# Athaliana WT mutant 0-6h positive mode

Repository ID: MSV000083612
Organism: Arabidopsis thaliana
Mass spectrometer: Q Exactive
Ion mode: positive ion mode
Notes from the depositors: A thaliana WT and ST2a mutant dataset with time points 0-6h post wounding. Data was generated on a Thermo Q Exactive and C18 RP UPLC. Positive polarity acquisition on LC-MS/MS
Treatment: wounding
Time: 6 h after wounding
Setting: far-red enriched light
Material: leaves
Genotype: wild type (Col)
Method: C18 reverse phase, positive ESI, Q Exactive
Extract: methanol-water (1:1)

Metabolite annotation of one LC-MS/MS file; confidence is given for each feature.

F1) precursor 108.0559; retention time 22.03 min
m/z = 108.0560 abundance = 100 assignment = precursor, m/z = 93.0452 abundance = 15, m/z = 81.0579 abundance = 15, m/z = 81.0453 abundance = 19 assignment = C4H5N2+ (HCN lost), m/z = 80.0500 abundance = 18
m/z = 68.0501 abundance = 15 assignment = C4H6N+ (CN2 lost), m/z = 67.0423 abundance = 52, m/z = 67.0298 abundance = 8 assignment = C3H3N2+ (C2H3N lost), m/z = 66.0345 abundance = 6 assignment = C4H4N+ (CH2N2 lost), m/z = 54.0345 abundance = 3 assignment = C3H4N+ (C2H2N2 lost)
Assignment: C5H6N3+; most likely C5H5N3 as [M+H]+. No structure assigned.

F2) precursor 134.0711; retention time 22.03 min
m/z = 134.0713 abundance = 100 assignment = precursor, m/z = 125.0711 abundance = 3, m/z = 108.0560 abundance = 3 assignment = C5H6N3+ (C2H2 lost), m/z = 107.0607 abundance = 18 assignment = C6H7N2+ (HCN lost), m/z = 94.0530 abundance = 4 assignment = C5H6N2+•
m/z = 93.0452 abundance = 18 assignment = C5H5N2+ (C2H3N lost), m/z = 80.0500 abundance = 8 assignment = C5H6N+ (C2H2N2 lost), m/z = 67.0297 abundance = 2 assignment = C3H3N2+ (C4H5N lost), m/z = 66.0345 abundance = 11 assignment = C4H4N+ (C3H4N2 lost), m/z = 51.9407 abundance = 2
Assignment: The ion is C7H8N3+.

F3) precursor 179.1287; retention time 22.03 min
m/z = 179.1290 abundance = 20 assignment = precursor, m/z = 155.9747 abundance = 21, m/z = 137.0822 abundance = 100 assignment = C6H9N4+ (C3H6 lost), m/z = 122.0714 abundance = 10 assignment = C6H8N3+ (C3H7N lost), m/z = 110.0715 abundance = 13 assignment = C5H8N3+ (C4H7N lost)
m/z = 96.9380 abundance = 10, m/z = 95.0608 abundance = 43 assignment = C5H7N2+ (C4H8N2 lost), m/z = 81.0453 abundance = 13 assignment = C4H5N2+ (C5H10N2 lost), m/z = 69.0453 abundance = 13 assignment = C3H5N2+ (C6H10N2 lost), m/z = 68.0501 abundance = 33 assignment = C4H6N+ (C5H9N3 lost)
Assignment: The ion is C9H15N4+.

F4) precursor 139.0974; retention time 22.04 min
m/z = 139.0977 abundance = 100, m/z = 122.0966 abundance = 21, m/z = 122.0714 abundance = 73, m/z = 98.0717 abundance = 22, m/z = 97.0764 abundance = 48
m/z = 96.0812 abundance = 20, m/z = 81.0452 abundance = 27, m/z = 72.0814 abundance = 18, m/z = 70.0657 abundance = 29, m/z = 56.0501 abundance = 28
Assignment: Not annotated.

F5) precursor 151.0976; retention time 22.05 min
m/z = 151.0979 abundance = 72 assignment = precursor, m/z = 134.0713 abundance = 10 assignment = C7H8N3+ (NH3 lost), m/z = 124.0871 abundance = 13 assignment = C6H10N3+ (HCN lost), m/z = 111.0794 abundance = 100, m/z = 110.0716 abundance = 72 assignment = C5H8N3+ (C2H3N lost)
m/z = 109.0763 abundance = 10 assignment = C6H9N2+ (CH2N2 lost), m/z = 96.0561 abundance = 10 assignment = C4H6N3+ (C3H5N lost), m/z = 83.0609 abundance = 14 assignment = C4H7N2+ (C3H4N2 lost), m/z = 69.0453 abundance = 18 assignment = C3H5N2+ (C4H6N2 lost), m/z = 68.0501 abundance = 16 assignment = C4H6N+ (C3H5N3 lost)
Assignment: The ion is C7H11N4+.

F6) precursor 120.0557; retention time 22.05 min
m/z = 120.0558 abundance = 100 assignment = precursor, m/z = 111.0555 abundance = 2, m/z = 93.0452 abundance = 35 assignment = C5H5N2+ (HCN lost), m/z = 80.0375 abundance = 12 assignment = C4H4N2+•, m/z = 79.0296 abundance = 20 assignment = C4H3N2+ (C2H3N lost)
m/z = 68.0500 abundance = 2, m/z = 67.0298 abundance = 2 assignment = C3H3N2+ (C3H3N lost), m/z = 66.0345 abundance = 9 assignment = C4H4N+ (C2H2N2 lost), m/z = 53.0267 abundance = 2, m/z = 52.0189 abundance = 12 assignment = C3H2N+ (C3H4N2 lost)
Assignment: The ion is C6H6N3+.

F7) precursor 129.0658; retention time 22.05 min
m/z = 112.0953 abundance = 59, m/z = 111.0920 abundance = 9, m/z = 88.0762 abundance = 6, m/z = 83.0609 abundance = 26 assignment = C4H7N2+ (CH2O2 lost), m/z = 71.0691 abundance = 16
m/z = 70.0658 abundance = 30 assignment = C4H8N+ (CHNO2 lost), m/z = 67.0297 abundance = 13 assignment = C3H3N2+ (C2H6O2 lost), m/z = 60.0451 abundance = 51 assignment = C2H6NO+ (C3H3NO lost), m/z = 59.0611 abundance = 100 assignment = C2H7N2+ (C3H2O2 lost), m/z = 56.0502 abundance = 8 assignment = C3H6N+ (C2H3NO2 lost)
Assignment: The ion is C5H9N2O2+.

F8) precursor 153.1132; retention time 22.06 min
m/z = 153.1135 abundance = 53 assignment = precursor, m/z = 136.0869 abundance = 29 assignment = C7H10N3+ (NH3 lost), m/z = 112.0872 abundance = 100 assignment = C5H10N3+ (C2H3N lost), m/z = 112.0360 abundance = 22, m/z = 111.0920 abundance = 26 assignment = C6H11N2+ (CH2N2 lost)
m/z = 110.0716 abundance = 28 assignment = C5H8N3+ (C2H5N lost), m/z = 95.0608 abundance = 29 assignment = C5H7N2+ (C2H6N2 lost), m/z = 89.0025 abundance = 31, m/z = 85.0765 abundance = 15 assignment = C4H9N2+ (C3H4N2 lost), m/z = 70.0657 abundance = 38 assignment = C4H8N+ (C3H5N3 lost)
Assignment: The ion is C7H13N4+.

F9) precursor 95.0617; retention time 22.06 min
m/z = 95.0608 abundance = 100 assignment = precursor, m/z = 81.0579 abundance = 2, m/z = 81.0453 abundance = 10 assignment = C4H5N2+ (CH2 lost), m/z = 69.0534 abundance = 1, m/z = 69.0453 abundance = 3 assignment = C3H5N2+ (C2H2 lost)
m/z = 68.0501 abundance = 5 assignment = C4H6N+ (HCN lost), m/z = 55.0423 abundance = 4, m/z = 55.0379 abundance = 2, m/z = 55.0298 abundance = 3 assignment = C2H3N2+ (C3H4 lost), m/z = 54.0345 abundance = 14 assignment = C3H4N+ (C2H3N lost)
Assignment: The ion is C5H7N2+.

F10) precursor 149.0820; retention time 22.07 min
m/z = 149.0823 abundance = 100 assignment = precursor, m/z = 122.0714 abundance = 32 assignment = C6H8N3+ (HCN lost), m/z = 108.0685 abundance = 19 assignment = C6H8N2+•, m/z = 108.0559 abundance = 19 assignment = C5H6N3+ (C2H3N lost), m/z = 107.0606 abundance = 12 assignment = C6H7N2+ (CH2N2 lost)
m/z = 95.0608 abundance = 5 assignment = C5H7N2+ (C2H2N2 lost), m/z = 81.0453 abundance = 19 assignment = C4H5N2+ (C3H4N2 lost), m/z = 68.0501 abundance = 8 assignment = C4H6N+ (C3H3N3 lost), m/z = 67.0297 abundance = 38 assignment = C3H3N2+ (C4H6N2 lost), m/z = 54.0345 abundance = 7 assignment = C3H4N+ (C4H5N3 lost)
Assignment: The ion is C7H9N4+.

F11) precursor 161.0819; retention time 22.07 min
m/z = 161.0822 abundance = 72 assignment = precursor, m/z = 138.0662 abundance = 8, m/z = 134.0713 abundance = 21 assignment = C7H8N3+ (HCN lost), m/z = 121.0637 abundance = 40 assignment = C6H7N3+•, m/z = 120.0558 abundance = 100 assignment = C6H6N3+ (C2H3N lost)
m/z = 93.0452 abundance = 31 assignment = C5H5N2+ (C3H4N2 lost), m/z = 81.0453 abundance = 6 assignment = C4H5N2+ (C4H4N2 lost), m/z = 79.0297 abundance = 15 assignment = C4H3N2+ (C4H6N2 lost), m/z = 68.0501 abundance = 7 assignment = C4H6N+ (C4H3N3 lost), m/z = 66.0345 abundance = 9 assignment = C4H4N+ (C4H5N3 lost)
Assignment: The ion is C8H9N4+.

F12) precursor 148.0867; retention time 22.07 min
m/z = 148.0869 abundance = 100 assignment = precursor, m/z = 133.0635 abundance = 5 assignment = C7H7N3+•, m/z = 125.0710 abundance = 3, m/z = 121.0761 abundance = 8 assignment = C7H9N2+ (HCN lost), m/z = 120.0558 abundance = 3 assignment = C6H6N3+ (C2H4 lost)
m/z = 108.0685 abundance = 7 assignment = C6H8N2+•, m/z = 107.0607 abundance = 45 assignment = C6H7N2+ (C2H3N lost), m/z = 80.0500 abundance = 12 assignment = C5H6N+ (C3H4N2 lost), m/z = 67.0297 abundance = 2 assignment = C3H3N2+ (C5H7N lost), m/z = 66.0345 abundance = 20 assignment = C4H4N+ (C4H6N2 lost)
Assignment: The ion is C8H10N3+.

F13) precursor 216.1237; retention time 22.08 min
m/z = 216.1243 abundance = 100 assignment = precursor, m/z = 176.1055 abundance = 23 assignment = C9H12N4+•, m/z = 175.0978 abundance = 60 assignment = C9H11N4+ (C2H3N lost), m/z = 148.0868 abundance = 28 assignment = C8H10N3+ (C3H4N2 lost), m/z = 134.0713 abundance = 81 assignment = C7H8N3+ (C4H6N2 lost)
m/z = 122.0714 abundance = 24 assignment = C6H8N3+ (C5H6N2 lost), m/z = 107.0606 abundance = 31 assignment = C6H7N2+ (C5H7N3 lost), m/z = 97.0764 abundance = 23 assignment = C5H9N2+ (C6H5N3 lost), m/z = 93.0451 abundance = 27 assignment = C5H5N2+ (C6H9N3 lost), m/z = 81.0452 abundance = 30 assignment = C4H5N2+ (C7H9N3 lost)
Assignment: The ion is C11H14N5+.

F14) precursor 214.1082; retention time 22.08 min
m/z = 214.1085 abundance = 100 assignment = precursor, m/z = 187.0977 abundance = 20 assignment = C10H11N4+ (HCN lost), m/z = 174.0899 abundance = 26 assignment = C9H10N4+•, m/z = 173.0821 abundance = 77 assignment = C9H9N4+ (C2H3N lost), m/z = 146.0711 abundance = 30 assignment = C8H8N3+ (C3H4N2 lost)
m/z = 134.0713 abundance = 26 assignment = C7H8N3+ (C4H4N2 lost), m/z = 132.0556 abundance = 46 assignment = C7H6N3+ (C4H6N2 lost), m/z = 119.0605 abundance = 16 assignment = C7H7N2+ (C4H5N3 lost), m/z = 105.0451 abundance = 24 assignment = C6H5N2+ (C5H7N3 lost), m/z = 91.0295 abundance = 25 assignment = C5H3N2+ (C6H9N3 lost)
Assignment: The ion is C11H12N5+.

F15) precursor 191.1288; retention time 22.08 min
m/z = 191.1291 abundance = 54 assignment = precursor, m/z = 150.1026 abundance = 21 assignment = C8H12N3+ (C2H3N lost), m/z = 149.0822 abundance = 100 assignment = C7H9N4+ (C3H6 lost), m/z = 109.0763 abundance = 23 assignment = C6H9N2+ (C4H6N2 lost), m/z = 108.0559 abundance = 22 assignment = C5H6N3+ (C5H9N lost)
m/z = 107.0607 abundance = 12 assignment = C6H7N2+ (C4H8N2 lost), m/z = 95.0608 abundance = 14 assignment = C5H7N2+ (C5H8N2 lost), m/z = 81.0453 abundance = 13 assignment = C4H5N2+ (C6H10N2 lost), m/z = 68.0501 abundance = 15 assignment = C4H6N+ (C6H9N3 lost), m/z = 67.0297 abundance = 12 assignment = C3H3N2+ (C7H12N2 lost)
Assignment: The ion is C10H15N4+.

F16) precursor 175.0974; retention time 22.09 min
m/z = 175.0978 abundance = 100 assignment = precursor, m/z = 148.0869 abundance = 24 assignment = C8H10N3+ (HCN lost), m/z = 135.0791 abundance = 37 assignment = C7H9N3+•, m/z = 134.0713 abundance = 72 assignment = C7H8N3+ (C2H3N lost), m/z = 125.0380 abundance = 20
m/z = 120.0326 abundance = 21, m/z = 107.0607 abundance = 24 assignment = C6H7N2+ (C3H4N2 lost), m/z = 102.0222 abundance = 66, m/z = 93.0451 abundance = 31 assignment = C5H5N2+ (C4H6N2 lost), m/z = 84.9602 abundance = 28
Assignment: The ion is C9H11N4+.

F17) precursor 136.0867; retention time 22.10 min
m/z = 136.0869 abundance = 100 assignment = precursor, m/z = 119.0605 abundance = 9 assignment = C7H7N2+ (NH3 lost), m/z = 119.0354 abundance = 19, m/z = 109.0763 abundance = 41 assignment = C6H9N2+ (HCN lost), m/z = 104.0310 abundance = 11
m/z = 96.0686 abundance = 21, m/z = 95.0608 abundance = 35 assignment = C5H7N2+ (C2H3N lost), m/z = 68.0501 abundance = 26 assignment = C4H6N+ (C3H4N2 lost), m/z = 56.9654 abundance = 15, m/z = 53.9398 abundance = 7
Assignment: The ion is C7H10N3+.

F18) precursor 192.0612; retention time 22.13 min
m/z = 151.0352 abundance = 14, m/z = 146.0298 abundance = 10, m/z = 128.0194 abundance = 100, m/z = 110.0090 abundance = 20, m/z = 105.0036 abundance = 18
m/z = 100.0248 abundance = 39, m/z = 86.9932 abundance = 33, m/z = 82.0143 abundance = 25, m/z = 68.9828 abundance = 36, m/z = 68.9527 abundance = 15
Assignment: No confident match or formula.

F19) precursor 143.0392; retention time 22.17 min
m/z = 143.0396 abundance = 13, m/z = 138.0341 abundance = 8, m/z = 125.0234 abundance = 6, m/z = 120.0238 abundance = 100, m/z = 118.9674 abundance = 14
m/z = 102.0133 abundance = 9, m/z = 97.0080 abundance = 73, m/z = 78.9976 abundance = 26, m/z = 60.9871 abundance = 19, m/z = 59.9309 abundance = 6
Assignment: Unassigned.

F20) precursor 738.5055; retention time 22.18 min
m/z = 597.4871 abundance = 39, m/z = 121.1013 abundance = 22 assignment = C9H13+, m/z = 95.0860 abundance = 46 assignment = C7H11+, m/z = 93.0703 abundance = 44 assignment = C7H9+, m/z = 91.0547 abundance = 34 assignment = C7H7+
m/z = 81.0704 abundance = 68 assignment = C6H9+, m/z = 79.0548 abundance = 53 assignment = C6H7+, m/z = 69.0705 abundance = 17 assignment = C5H9+, m/z = 67.0549 abundance = 100 assignment = C5H7+, m/z = 55.0549 abundance = 21 assignment = C4H7+
Assignment: PE 36:5, C41H72NO8P, [M+H]+; phosphatidylethanolamine by its class-specific fragments.

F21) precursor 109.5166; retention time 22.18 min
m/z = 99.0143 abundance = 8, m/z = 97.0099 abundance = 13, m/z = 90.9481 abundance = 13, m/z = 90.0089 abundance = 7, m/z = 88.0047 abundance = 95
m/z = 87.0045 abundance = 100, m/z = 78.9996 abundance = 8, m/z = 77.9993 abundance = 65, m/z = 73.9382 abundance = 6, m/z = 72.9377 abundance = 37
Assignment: Unassigned.

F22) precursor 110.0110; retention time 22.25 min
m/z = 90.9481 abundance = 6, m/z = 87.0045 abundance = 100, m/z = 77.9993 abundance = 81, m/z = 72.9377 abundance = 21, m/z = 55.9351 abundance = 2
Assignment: No annotation.

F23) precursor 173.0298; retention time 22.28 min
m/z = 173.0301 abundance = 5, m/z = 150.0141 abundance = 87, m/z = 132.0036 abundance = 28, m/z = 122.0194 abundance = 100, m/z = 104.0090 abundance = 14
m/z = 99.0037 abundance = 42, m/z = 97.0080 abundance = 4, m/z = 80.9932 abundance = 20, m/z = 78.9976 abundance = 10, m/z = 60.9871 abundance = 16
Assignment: No confident match or formula.

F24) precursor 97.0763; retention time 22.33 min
m/z = 97.0765 abundance = 69 assignment = precursor, m/z = 82.0531 abundance = 9, m/z = 80.0501 abundance = 24 assignment = C5H6N+ (NH3 lost), m/z = 70.0658 abundance = 25 assignment = C4H8N+ (HCN lost), m/z = 69.0454 abundance = 7 assignment = C3H5N2+ (C2H4 lost)
m/z = 68.0501 abundance = 15 assignment = C4H6N+ (CH3N lost), m/z = 57.0580 abundance = 6, m/z = 56.0502 abundance = 100 assignment = C3H6N+ (C2H3N lost), m/z = 54.0345 abundance = 4 assignment = C3H4N+ (C2H5N lost), m/z = 53.0393 abundance = 3
Assignment: The ion is C5H9N2+.

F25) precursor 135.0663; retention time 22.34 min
m/z = 135.0666 abundance = 100 assignment = precursor, m/z = 108.0559 abundance = 4 assignment = C5H6N3+ (HCN lost), m/z = 94.0404 abundance = 4 assignment = C4H4N3+ (C2H3N lost), m/z = 93.0452 abundance = 18 assignment = C5H5N2+ (CH2N2 lost), m/z = 91.0295 abundance = 3 assignment = C5H3N2+ (CH4N2 lost)
m/z = 81.0453 abundance = 3 assignment = C4H5N2+ (C2H2N2 lost), m/z = 68.0501 abundance = 4 assignment = C4H6N+ (C2HN3 lost), m/z = 68.0249 abundance = 5, m/z = 67.0297 abundance = 15 assignment = C3H3N2+ (C3H4N2 lost), m/z = 66.0345 abundance = 7 assignment = C4H4N+ (C2H3N3 lost)
Assignment: C6H7N4+; most likely C6H6N4 as [M+H]+. No structure assigned.
Candidates for C6H6N4 [M+H]+, with the chance of each: (4-methylpyrimidin-2-yl)cyanamide, Cc1ccnc(NC#N)n1: 13%; 2,5-dimethylimidazo[4,5-d]imidazole, CC1=NC2=NC(C)=NC2=N1: 4%; not listed: 83%

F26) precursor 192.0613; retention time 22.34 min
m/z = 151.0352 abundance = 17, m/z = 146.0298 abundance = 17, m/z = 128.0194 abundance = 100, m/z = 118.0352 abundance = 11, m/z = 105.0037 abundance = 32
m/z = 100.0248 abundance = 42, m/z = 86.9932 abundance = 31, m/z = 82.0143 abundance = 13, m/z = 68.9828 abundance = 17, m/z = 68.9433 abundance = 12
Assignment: No annotation.

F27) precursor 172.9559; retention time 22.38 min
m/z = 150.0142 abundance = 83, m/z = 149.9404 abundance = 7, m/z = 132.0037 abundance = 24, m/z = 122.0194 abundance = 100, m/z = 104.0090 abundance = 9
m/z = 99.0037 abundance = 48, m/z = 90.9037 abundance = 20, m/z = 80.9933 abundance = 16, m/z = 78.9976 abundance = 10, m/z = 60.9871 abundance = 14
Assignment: No annotation.

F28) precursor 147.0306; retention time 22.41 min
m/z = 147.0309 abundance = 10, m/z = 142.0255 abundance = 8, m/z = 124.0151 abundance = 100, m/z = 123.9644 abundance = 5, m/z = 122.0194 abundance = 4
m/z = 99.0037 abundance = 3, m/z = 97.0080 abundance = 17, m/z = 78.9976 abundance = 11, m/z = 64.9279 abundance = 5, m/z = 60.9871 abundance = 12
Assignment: Unassigned.

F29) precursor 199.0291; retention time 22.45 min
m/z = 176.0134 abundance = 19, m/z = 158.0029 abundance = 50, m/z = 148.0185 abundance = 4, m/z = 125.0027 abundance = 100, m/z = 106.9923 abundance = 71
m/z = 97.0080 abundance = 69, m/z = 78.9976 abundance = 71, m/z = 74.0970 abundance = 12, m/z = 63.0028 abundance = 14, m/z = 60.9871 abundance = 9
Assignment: Unknown.

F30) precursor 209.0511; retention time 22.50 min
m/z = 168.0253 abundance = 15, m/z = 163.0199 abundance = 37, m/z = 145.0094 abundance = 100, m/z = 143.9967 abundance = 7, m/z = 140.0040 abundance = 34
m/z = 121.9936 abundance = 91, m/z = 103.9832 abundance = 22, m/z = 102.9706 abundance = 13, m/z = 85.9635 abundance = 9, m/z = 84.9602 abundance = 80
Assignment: Unknown.
